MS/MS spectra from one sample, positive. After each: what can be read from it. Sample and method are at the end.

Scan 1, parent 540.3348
> 126.022 999 (C2H8NO3S+)
> 504.314 988 (C29H46NO4S+ (loss of 2 H2O))
> 379.299 544 (C27H39O+)
> 250.111 495 (C10H20NO4S+)
> 255.211 395 (C19H27+)
> 253.195 376 (C19H25+)
> 97.101 341 (C7H13+)
> 213.163 322 (C16H21+)
> 241.195 268 (C18H25+)
> 159.117 246 (C12H15+)
> 145.101 214 (C11H13+)
> 131.085 131 (C10H11+)
> 199.148 129 (C15H19+)
> 147.117 124 (C11H15+)
> 107.085 121 (C8H11+)
> 227.179 117 (C17H23+)
> 109.101 116 (C8H13+)
> 211.148 112 (C16H19+)
> 95.086 110 (C7H11+)
> 81.070 107 (C6H9+)
> 185.132 107 (C14H17+)
> 173.132 104 (C13H17+)
Assignment: Ion formula C29H50NO6S+; adduct and structure open. Class: Steroids and steroid derivatives. RT = 278 s

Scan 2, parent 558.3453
> 504.314 999 (C29H46NO4S+ (loss of 3 H2O))
> 126.022 691 (C2H8NO3S+)
> 379.299 401 (C27H39O+)
> 250.111 306 (C10H20NO4S+)
> 253.195 290 (C19H25+)
> 145.101 242 (C11H13+)
> 159.117 241 (C12H15+)
> 97.101 234
> 213.164 204 (C16H21+)
> 241.195 174 (C18H25+)
> 107.085 133 (C8H11+)
> 255.210 133 (C19H27+)
> 227.179 130 (C17H23+)
> 81.070 111 (C6H9+)
> 95.086 109 (C7H11+)
> 109.101 104 (C8H13+)
> 171.117 101 (C13H15+)
> 522.324 96
> 173.132 94 (C13H17+)
> 199.148 87 (C15H19+)
> 157.101 86 (C12H13+)
> 161.132 86 (C12H17+)
Assignment: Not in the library, but it fragments like Taurocholic acid (CC(CCC(O)=NCCS(=O)(=O)O)C1CCC2C3C(O)CC4CC(O)CCC4(C)C3CC(O)C12C) offset by +42.0470 = +C3H6. Ion C29H52NO7S+, neutral C29H51NO7S. The link is tentative. RT = 279 s

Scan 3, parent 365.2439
> 83.049 999 (C5H7O+)
> 115.087 772 (C5H11N2O+)
> 70.065 538 (C4H8N+)
> 149.096 450 (C10H13O+)
> 265.191 375 (C15H25N2O2+)
> 215.139 249 (C10H19N2O3+)
> 247.180 245 (C15H23N2O+)
> 93.070 216 (C7H9+)
> 152.107 195 (C9H14NO+)
> 81.070 161 (C6H9+)
> 123.117 148 (C9H15+)
> 281.186 142 (C15H25N2O3+ (loss of C5H8O))
> 365.242 122 (C20H33N2O4+ (precursor))
> 218.154 102 (C14H20NO+)
> 121.101 91 (C9H13+)
> 154.122 80 (C9H16NO+)
> 79.054 75 (C6H7+)
> 283.201 68 (C15H27N2O3+ (loss of C5H6O))
> 116.070 64 (C5H10NO2+)
> 263.175 57 (C15H23N2O2+)
> 55.055 56 (C4H7+)
> 67.055 55 (C5H7+)
Assignment: Best ion formula, uncertain: C20H33N2O4+. RT = 279 s

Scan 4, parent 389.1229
> 389.123 999 (C20H21O8+ (precursor))
> 359.076 828 (C18H15O8+ (loss of C2H6))
> 374.100 228 (C19H18O8+•)
> 313.071 55 (C17H13O6+ (loss of C3H8O2))
> 239.137 50
> 194.115 47
> 341.066 46 (C18H13O7+ (loss of C2H8O))
> 193.131 44
> 344.053 28
> 260.162 28
> 259.177 23
> 305.183 22
> 70.064 21
> 343.081 19
> 81.069 15
> 93.069 15
> 371.228 14
> 328.094 14
> 316.057 11
> 176.088 11
> 175.071 11
> 133.100 11
Assignment: Likely formula C20H20O8 ([M+H]+, ion C20H21O8+). Class: Flavonoids. RT = 279 s

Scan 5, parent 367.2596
> 70.065 999 (C4H8N+)
> 115.087 432 (C5H11N2O+)
> 283.202 361 (C15H27N2O3+ (loss of C5H8O))
> 217.155 270 (C10H21N2O3+)
> 81.070 219 (C6H9+)
> 367.259 215 (C20H35N2O4+ (precursor))
> 123.117 199 (C9H15+)
> 154.123 180 (C9H16NO+)
> 220.170 140 (C14H22NO+)
> 199.144 137 (C10H19N2O2+)
> 265.191 134 (C15H25N2O2+)
> 116.071 100 (C5H10NO2+)
> 67.055 90 (C5H7+)
> 247.181 65 (C15H23N2O+)
> 133.097 46 (C5H13N2O2+)
> 275.200 41 (C18H27O2+ (loss of C2H8N2O2))
> 181.134 40 (C10H17N2O+)
> 180.989 38
> 57.070 38
> 349.249 33
> 171.149 33
> 93.070 32
Assignment: Best ion formula, uncertain: C20H35N2O4+. RT = 280 s

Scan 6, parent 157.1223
> 69.070 999 (C5H9+ (loss of C4H8O2))
> 83.049 589 (C5H7O+ (loss of C4H10O))
> 55.055 506 (C4H7+)
> 142.078 461
> 139.112 428 (C9H15O+ (loss of H2O))
> 93.070 418 (C7H9+ (loss of C2H8O2))
> 97.101 364 (C7H13+ (loss of C2H4O2))
> 129.070 297
> 95.086 283 (C7H11+ (loss of C2H6O2))
> 97.065 281 (C6H9O+ (loss of C3H8O))
> 157.121 268 (C9H17O2+ (precursor))
> 79.054 262 (C6H7+ (loss of C3H10O2))
> 81.070 194 (C6H9+ (loss of C3H8O2))
> 121.101 187 (C9H13+ (loss of 2 H2O))
> 71.086 165 (C5H11+ (loss of C4H6O2))
> 67.055 145 (C5H7+ (loss of C4H10O2))
> 83.086 98 (C6H11+ (loss of C3H6O2))
> 57.070 90 (C4H9+)
> 57.034 77 (C3H5O+)
> 99.080 69 (C6H11O+ (loss of C3H6O))
> 71.049 63 (C4H7O+ (loss of C5H10O))
> 69.034 59 (C4H5O+ (loss of C5H12O))
Assignment: Likely formula C9H16O2 ([M+H]+, ion C9H17O2+). RT = 283 s.
Ranked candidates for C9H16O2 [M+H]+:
  Delta-nonalactone, CCCCC1CCCC(=O)O1 (8%)
  Allyl hexanoate, C=CCOC(=O)CCCCC (4%)
  other (88%)

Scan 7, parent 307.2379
> 307.238 999 (C18H31N2O2+ (precursor))
> 80.050 109 (C5H6N+)
> 192.138 100 (C12H18NO+)
> 210.149 72 (C12H20NO2+ (loss of C6H11N))
> 289.179 37
> 289.228 25 (C18H29N2O+ (loss of H2O))
> 81.070 25 (C6H9+)
> 107.085 20 (C8H11+)
> 174.128 19 (C12H16N+)
> 95.086 19 (C7H11+)
> 147.044 17 (C9H7O2+)
> 121.065 16 (C8H9O+)
> 93.070 15 (C7H9+)
> 67.055 14 (C5H7+)
> 97.101 13 (C7H13+)
> 271.169 12
> 98.096 12 (C6H12N+)
> 79.054 12 (C6H7+)
> 68.050 11 (C4H6N+)
> 163.075 11 (C10H11O2+)
> 55.055 11 (C4H7+)
> 105.070 10 (C8H9+)
Assignment: Ion formula C18H31N2O2+; adduct and structure open. RT = 283 s

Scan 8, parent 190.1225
> 109.065 999 (C7H9O+ (loss of C5H7N))
> 132.081 915 (C9H10N+ (loss of C3H6O))
> 190.122 657 (C12H16NO+ (precursor))
> 172.112 636 (C12H14N+ (loss of H2O))
> 148.112 621 (C10H14N+ (loss of C2H2O))
> 108.081 483 (C7H10N+ (loss of C5H6O))
> 146.096 445 (C10H12N+ (loss of C2H4O))
> 147.104 129 (C10H13N+•)
> 108.044 113 (C6H6NO+ (loss of C6H10))
> 157.089 92
> 81.070 83 (C6H9+)
> 94.065 79 (C6H8N+ (loss of C6H8O))
> 106.065 69 (C7H8N+ (loss of C5H8O))
> 121.065 65 (C8H9O+ (loss of C4H7N))
> 82.065 62 (C5H8N+)
> 131.085 56 (C10H11+ (loss of C2H5NO))
> 131.073 54
> 165.022 54
> 156.017 34
> 107.086 27
> 91.054 25
> 79.054 24
Assignment: Likely formula C12H15NO ([M+H]+, ion C12H16NO+). RT = 283 s

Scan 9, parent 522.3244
> 126.022 999 (C2H8NO3S+)
> 504.313 276
> 522.323 272 (C29H48NO5S+ (precursor))
> 379.298 199
> 159.117 157 (C12H15+)
> 145.101 149 (C11H13+)
> 397.307 145
> 95.085 140 (C7H11+)
> 109.101 137 (C8H13+)
> 81.070 127 (C6H9+)
> 201.164 115 (C15H21+)
> 147.117 109 (C11H15+)
> 161.132 103 (C12H17+)
> 121.101 100 (C9H13+)
> 135.117 96 (C10H15+)
> 215.179 95 (C16H23+)
> 107.085 91 (C8H11+)
> 133.101 88 (C10H13+)
> 173.133 88 (C13H17+)
> 253.195 87
> 157.101 77 (C12H13+)
> 199.148 76 (C15H19+)
Assignment: Level 3: related to the [M+H-2H2O]+ ion of (((7a,12b)-7,12-dihydroxy-24-oxocholan-24-yl)amino)ethanesulfonic acid, CC(CCC(=O)NCCS(=O)(=O)O)C1CCC2C3C(O)CC4CCCCC4(C)C3CC(O)C12C, with +C3H6O (+58.0419 Da). Ion formula C29H48NO5S+. The formula is firmer than the structure. RT = 287 s

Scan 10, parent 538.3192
> 395.294 999 (C27H39O2+)
> 126.022 877 (C2H8NO3S+)
> 520.309 683 (C29H46NO5S+ (loss of H2O))
> 377.284 647 (C27H37O+)
> 502.298 516 (C29H44NO4S+ (loss of 2 H2O))
> 269.190 310 (C19H25O+)
> 159.117 271 (C12H15+)
> 157.101 269 (C12H13+)
> 109.101 265 (C8H13+)
> 171.117 219 (C13H15+)
> 173.132 210 (C13H17+)
> 145.101 207 (C11H13+)
> 95.085 199 (C7H11+)
> 367.300 184
> 250.110 181 (C10H20NO4S+)
> 175.112 180 (C12H15O+)
> 147.117 180 (C11H15+)
> 211.148 180 (C16H19+)
> 81.070 167 (C6H9+)
> 251.179 155 (C19H23+)
> 121.101 154 (C9H13+)
> 177.127 150
Assignment: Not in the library, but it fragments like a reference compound (CC(CCC(=O)NCCS(=O)(=O)O)C1CCC2C3C=CC4CC(=O)CCC4(C)C3CC(O)C12C) offset by +42.0470 = +C3H6. So [M+H]+ of C29H47NO6S. The link is tentative. RT = 287 s

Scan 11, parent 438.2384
> 70.065 999 (C4H8N+)
> 227.118 544 (C14H15N2O+)
> 149.096 357 (C10H13O+)
> 93.070 278 (C7H9+)
> 263.175 163 (C15H23N2O2+)
> 79.054 109 (C6H7+)
> 130.065 108 (C9H8N+)
> 121.101 102 (C9H13+)
> 438.239 69 (C25H32N3O4+ (precursor))
> 131.085 46 (C10H11+)
> 420.228 44 (C25H30N3O3+ (loss of H2O))
> 245.165 41 (C15H21N2O+)
> 290.150 32
> 272.139 31
> 158.060 26
> 244.144 24
> 115.086 22
> 93.033 20
> 107.049 19
> 91.054 19
> 116.071 14
> 264.157 13
Assignment: Best ion formula, uncertain: C25H32N3O4+. RT = 288 s

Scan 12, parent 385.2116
> 174.091 999 (C11H12NO+)
> 105.033 835 (C7H5O+)
> 149.096 477 (C10H13O+)
> 93.070 447 (C7H9+)
> 121.101 200 (C9H13+)
> 79.054 149 (C6H7+)
> 95.085 112 (C7H11+)
> 385.207 110
> 81.070 98 (C6H9+)
> 125.096 84 (C8H13O+)
> 67.054 75 (C5H7+)
> 109.101 73 (C8H13+)
> 131.086 72 (C10H11+)
> 293.210 70
> 97.101 69 (C7H13+)
> 107.085 68 (C8H11+)
> 191.118 64 (C11H15N2O+)
> 105.070 59 (C8H9+)
> 55.055 59 (C4H7+)
> 83.085 56 (C6H11+)
> 123.080 55 (C8H11O+)
> 245.165 55 (C15H21N2O+)
Assignment: Ion formula C22H29N2O4+; adduct and structure open. RT = 289 s

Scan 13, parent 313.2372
> 295.226 999 (C18H31O3+ (loss of H2O))
> 141.127 912
> 277.216 793 (C18H29O2+ (loss of 2 H2O))
> 99.080 539 (C6H11O+)
> 71.086 537 (C5H11+)
> 169.122 363 (C10H17O2+)
> 81.070 304 (C6H9+)
> 109.101 298 (C8H13+)
> 67.055 293 (C5H7+)
> 135.117 253 (C10H15+)
> 97.101 243 (C7H13+)
> 125.096 238 (C8H13O+)
> 93.070 235 (C7H9+)
> 107.085 231 (C8H11+)
> 189.112 218
> 95.086 217 (C7H11+)
> 163.112 199 (C11H15O+)
> 133.101 175 (C10H13+)
> 83.086 173 (C6H11+)
> 161.132 172 (C12H17+)
> 151.112 149 (C10H15O+)
> 153.127 143 (C10H17O+)
Assignment: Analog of FA 18:2;O; mass difference +15.9949, +O. Ion C18H33O4+, neutral C18H32O4. The scaffold is a hypothesis. RT = 289 s

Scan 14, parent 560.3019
> 148.004 999
> 542.290 350 (C29H45NNaO5S+ (loss of H2O))
> 417.276 191
> 560.296 184 (C29H47NNaO6S+ (precursor))
> 416.290 113 (C24H41NaO4+•)
> 525.326 88
> 59.050 73 (C3H7O+)
> 128.018 73
> 126.022 69 (C2H8NO3S+)
> 434.304 31
> 398.315 30
> 507.317 29
> 81.070 29
> 109.101 20
> 380.301 20
> 99.044 18
> 524.279 17
> 95.086 17
> 435.287 16
> 397.309 16
> 159.116 15
> 128.026 15
Assignment: Likely formula C29H47NO6S ([M+Na]+, ion C29H47NNaO6S+). RT = 289 s

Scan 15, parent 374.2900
> 60.045 999 (C2H6NO+)
> 160.133 138 (C8H18NO2+)
> 173.117 137 (C9H17O3+)
> 374.291 126 (C20H40NO5+ (precursor))
> 201.148 120 (C11H21O3+)
> 142.123 91 (C8H16NO+)
> 239.164 88
> 155.107 64 (C9H15O2+)
> 99.080 54 (C6H11O+)
> 193.122 51 (C12H17O2+)
> 109.101 49 (C8H13+)
> 242.175 47 (C13H24NO3+)
> 196.133 43 (C11H18NO2+)
> 344.084 31
> 71.086 30
> 260.186 26
> 125.096 25
> 139.111 16
> 356.281 15
> 107.085 13
> 140.143 13
> 83.086 13
Assignment: Ion formula C20H40NO5+; adduct and structure open. RT = 290 s

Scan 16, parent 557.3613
> 126.022 999 (C2H8NO3S+)
> 522.324 964 (C29H48NO5S+ (loss of H2O + NH3))
> 397.310 349 (C27H41O2+)
> 379.299 282
> 504.314 268 (C29H46NO4S+ (loss of 2 H2O + NH3))
> 177.055 212 (C10H9O3+)
> 109.101 143 (C8H13+)
> 81.070 108 (C6H9+)
> 297.221 101 (C21H29O+)
> 211.148 80 (C16H19+)
> 159.117 80 (C12H15+)
> 540.333 78
> 253.195 74 (C19H25+)
> 95.085 69 (C7H11+)
> 145.101 64 (C11H13+)
> 269.190 62 (C19H25O+)
> 161.133 60 (C12H17+)
> 145.028 57 (C9H5O2+)
> 271.204 51
> 199.148 51 (C15H19+)
> 369.315 51 (C26H41O+)
> 361.289 49
Assignment: Likely formula C29H49NO6S ([M+NH4]+, ion C29H53N2O6S+). Class: Steroids and steroid derivatives. RT = 290 s

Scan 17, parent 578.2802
> 578.281 999 (C26H44NO13+ (precursor))
> 201.127 448 (C14H17O+)
> 143.085 327 (C11H11+)
> 95.049 259 (C6H7O+)
> 83.049 171 (C5H7O+)
> 159.117 146 (C12H15+)
> 261.148 124 (C16H21O3+)
> 183.117 119 (C14H15+)
> 157.102 93 (C12H13+)
> 117.070 90 (C9H9+)
> 131.086 88 (C10H11+)
> 321.169 86 (C18H25O5+)
> 148.003 67
> 155.085 60 (C12H11+)
> 121.065 57 (C8H9O+)
> 381.190 53 (C20H29O7+)
> 143.070 51 (C7H11O3+)
> 147.080 50 (C10H11O+)
> 105.070 50 (C8H9+)
> 93.070 48 (C7H9+)
> 560.272 48
> 119.085 46 (C9H11+)
Assignment: Ion formula C26H44NO13+; adduct and structure open. RT = 290 s

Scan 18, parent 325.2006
> 289.179 999 (C18H25O3+ (loss of 2 H2O))
> 159.080 528 (C11H11O+)
> 233.154 519
> 325.198 484 (C18H29O5+ (precursor))
> 271.169 407 (C18H23O2+ (loss of 3 H2O))
> 57.034 399
> 307.190 392 (C18H27O4+ (loss of H2O))
> 97.065 300 (C6H9O+)
> 125.096 282 (C8H13O+)
> 81.070 268 (C6H9+)
> 125.060 249 (C7H9O2+)
> 121.101 242 (C9H13+)
> 135.080 235 (C9H11O+)
> 79.054 235 (C6H7+)
> 97.101 231 (C7H13+)
> 93.070 226 (C7H9+)
> 107.085 222 (C8H11+)
> 123.080 211 (C8H11O+)
> 67.055 206 (C5H7+)
> 119.085 205 (C9H11+)
> 95.086 203 (C7H11+)
> 251.164 187
Assignment: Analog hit: FA 18:2;O3 | [M+H-H2O]+ | delta +13.9793 | +O -H2. Ion formula C18H29O5+. The formula is firmer than the structure. RT = 291 s

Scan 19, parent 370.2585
> 370.259 999 (C20H36NO5+ (precursor))
> 352.248 218 (C20H34NO4+ (loss of H2O))
> 334.237 161 (C20H32NO3+ (loss of 2 H2O))
> 154.123 65 (C9H16NO+)
> 109.101 58 (C8H13+)
> 172.133 46 (C9H18NO2+)
> 208.133 44 (C12H18NO2+)
> 198.149 40 (C11H20NO2+)
> 180.138 39 (C11H18NO+)
> 81.070 37 (C6H9+)
> 95.085 34 (C7H11+)
> 137.096 30 (C9H13O+)
> 67.054 28 (C5H7+)
> 107.085 27 (C8H11+)
> 85.065 26 (C5H9O+)
> 93.070 24 (C7H9+)
> 135.117 21 (C10H15+)
> 342.264 21 (C19H36NO4+ (loss of CO))
> 69.070 21 (C5H9+)
> 153.127 21 (C10H17O+)
> 119.086 17 (C9H11+)
> 152.143 17 (C10H18N+)
Assignment: Ion formula C20H36NO5+; adduct and structure open. RT = 292 s

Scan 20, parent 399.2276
> 149.096 999 (C10H13O+)
> 115.087 556 (C5H11N2O+)
> 93.070 444 (C7H9+)
> 218.154 248 (C14H20NO+)
> 70.065 231 (C4H8N+)
> 233.128 189 (C13H17N2O2+)
> 121.101 175 (C9H13+)
> 79.054 150 (C6H7+)
> 281.186 141 (C15H25N2O3+)
> 215.118 109 (C13H15N2O+)
> 399.227 102 (C23H31N2O4+ (precursor))
> 131.086 69 (C10H11+)
> 91.054 55 (C7H7+)
> 93.034 37
> 234.113 34
> 187.123 31
> 107.049 28
> 116.071 23
> 188.106 19
> 263.174 17
> 381.217 15
> 235.181 14
Assignment: Likely formula C23H30N2O4 ([M+H]+, ion C23H31N2O4+). RT = 292 s

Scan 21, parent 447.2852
> 149.060 999 (C9H9O2+)
> 70.065 795 (C4H8N+)
> 149.096 601 (C10H13O+)
> 149.023 387 (C8H5O3+)
> 93.070 345 (C7H9+)
> 121.101 207 (C9H13+)
> 105.033 178 (C7H5O+)
> 89.060 171
> 236.164 143 (C14H22NO2+)
> 79.054 135 (C6H7+)
> 193.086 120 (C11H13O3+)
> 263.175 119 (C15H23N2O2+)
> 218.154 105 (C14H20NO+)
> 447.281 93 (C25H39N2O5+ (precursor))
> 245.165 73 (C15H21N2O+)
> 264.159 60 (C15H22NO3+)
> 281.186 53 (C15H25N2O3+)
> 115.086 50 (C5H11N2O+)
> 131.085 49 (C10H11+)
> 429.273 49
> 411.263 44 (C25H35N2O3+ (loss of 2 H2O))
> 91.054 32
Assignment: Ion formula C25H39N2O5+; adduct and structure open. RT = 294 s

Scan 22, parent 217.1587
> 217.159 999 (C15H21O+ (precursor))
> 91.054 322 (C7H7+)
> 119.085 298 (C9H11+ (loss of C6H10O))
> 105.070 289 (C8H9+)
> 199.148 240 (C15H19+ (loss of H2O))
> 117.070 240 (C9H9+)
> 131.085 232 (C10H11+ (loss of C5H10O))
> 133.101 178 (C10H13+ (loss of C5H8O))
> 95.085 158 (C7H11+)
> 129.070 148 (C10H9+ (loss of C5H12O))
> 81.070 142 (C6H9+)
> 143.085 138 (C11H11+ (loss of C4H10O))
> 107.086 137 (C8H11+)
> 93.070 136 (C7H9+)
> 79.054 128 (C6H7+)
> 157.101 126 (C12H13+ (loss of C3H8O))
> 67.055 119 (C5H7+)
> 121.101 113 (C9H13+ (loss of C6H8O))
> 161.133 104 (C12H17+ (loss of C3H4O))
> 147.117 98 (C11H15+ (loss of C4H6O))
> 109.101 88 (C8H13+)
> 159.117 84 (C12H15+ (loss of C3H6O))
Assignment: Ion formula C15H21O+; adduct and structure open. RT = 295 s

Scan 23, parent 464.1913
> 149.060 999 (C9H9O2+)
> 149.023 456 (C8H5O3+)
> 193.086 193 (C11H13O3+)
> 89.060 185 (C4H9O2+)
> 105.033 127 (C7H5O+)
> 172.134 20
> 237.076 18
> 95.086 18
> 193.049 18
> 281.102 14
> 253.110 13
> 168.066 13
Assignment: Likely formula C23H26O9 ([M+NH4]+, ion C23H30NO9+). Class: Benzene and substituted derivatives. RT = 295 s.
Ranked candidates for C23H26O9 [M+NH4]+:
  O=C(OCCOCCOC(=O)c1ccccc1C(=O)OCCOCCO)c1ccccc1 (in silico) (23%)
  other (77%)

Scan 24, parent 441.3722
> 95.086 999 (C7H11+)
> 109.101 585 (C8H13+)
> 177.054 547
> 121.101 469 (C9H13+)
> 423.362 443 (C30H47O+ (loss of H2O))
> 135.117 438 (C10H15+)
> 81.070 398 (C6H9+)
> 107.086 395 (C8H11+)
> 161.132 361 (C12H17+)
> 149.132 338 (C11H17+)
> 163.148 329 (C12H19+)
> 229.195 326 (C17H25+)
> 203.179 318 (C15H23+)
> 133.101 296 (C10H13+)
> 119.085 284 (C9H11+)
> 123.117 281 (C9H15+)
> 93.070 277 (C7H9+)
> 159.117 272 (C12H15+)
> 189.164 271 (C14H21+)
> 175.148 268 (C13H19+)
> 147.117 266 (C11H15+)
> 105.070 256 (C8H9+)
Assignment: Ion formula C30H49O2+; adduct and structure open. RT = 296 s

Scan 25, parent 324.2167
> 208.133 999 (C12H18NO2+)
> 154.123 664 (C9H16NO+)
> 306.206 543 (C18H28NO3+ (loss of H2O))
> 71.086 282 (C5H11+)
> 180.102 234 (C10H14NO2+)
> 99.080 196 (C6H11O+)
> 324.219 194 (C18H30NO4+ (precursor))
> 226.144 161 (C12H20NO3+ (loss of C6H10O))
> 125.096 94 (C8H13O+)
> 107.085 91 (C8H11+)
> 97.101 72 (C7H13+)
> 190.122 64 (C12H16NO+)
> 96.044 59 (C5H6NO+)
> 180.138 49 (C11H18NO+)
> 135.080 48 (C9H11O+)
> 288.195 44 (C18H26NO2+ (loss of 2 H2O))
> 55.055 44 (C4H7+)
> 79.054 44 (C6H7+)
> 278.212 43
> 81.070 43 (C6H9+)
> 153.115 42
> 67.054 41 (C5H7+)
Assignment: Likely formula C18H29NO4 ([M+H]+, ion C18H30NO4+). RT = 297 s

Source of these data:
Source given for the study: environmental samples
Instrument: Q Exactive
Study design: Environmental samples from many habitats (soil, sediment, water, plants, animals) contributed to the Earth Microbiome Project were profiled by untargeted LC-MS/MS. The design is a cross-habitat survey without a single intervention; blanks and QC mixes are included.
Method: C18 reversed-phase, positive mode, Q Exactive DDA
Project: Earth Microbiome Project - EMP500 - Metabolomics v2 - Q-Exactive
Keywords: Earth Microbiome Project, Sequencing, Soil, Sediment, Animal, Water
